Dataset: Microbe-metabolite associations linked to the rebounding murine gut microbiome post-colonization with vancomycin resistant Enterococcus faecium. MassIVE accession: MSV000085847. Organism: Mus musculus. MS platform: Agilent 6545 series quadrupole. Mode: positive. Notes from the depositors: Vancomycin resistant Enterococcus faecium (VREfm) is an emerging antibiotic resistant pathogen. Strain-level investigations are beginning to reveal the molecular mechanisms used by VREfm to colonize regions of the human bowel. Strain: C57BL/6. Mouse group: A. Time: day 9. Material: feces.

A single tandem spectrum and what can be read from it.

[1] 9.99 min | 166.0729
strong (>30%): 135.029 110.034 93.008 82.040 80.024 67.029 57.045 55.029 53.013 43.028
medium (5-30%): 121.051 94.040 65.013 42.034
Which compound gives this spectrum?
Ion C6H8N5O+, likely [M+H]+ of C6H7N5O; structure open. Class: Imidazopyrimidines. Estimated probability 1.00.
Peak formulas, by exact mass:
  135.029 = C5H3N4O+
  121.051 = C5H5N4+
  110.034 = C4H4N3O+
  94.040 = C4H4N3+
  93.008 = C4HN2O+
  82.040 = C3H4N3+
  80.024 = C3H2N3+
  67.029 = C3H3N2+
  65.013 = C3HN2+
  57.045 = C2H5N2+
  55.029 = C2H3N2+
  53.013 = C2HN2+
  42.034 = C2H4N+
Chance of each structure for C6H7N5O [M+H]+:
  0.19 O6-MeG, COc1nc(N)nc2nc[nH]c12
  0.12 Cn1c(=O)[nH]c2[nH]cnc2c1=N
  0.11 1-Methylguanine, Cn1c(N)nc2nc[nH]c2c1=O
  0.05 2-(methylamino)-1,7-dihydropurin-6-one, CNc1nc2nc[nH]c2c(=O)[nH]1
  0.04 2-methoxy-7H-purin-6-amine, COc1nc(N)c2[nH]cnc2n1
  0.49 none of these
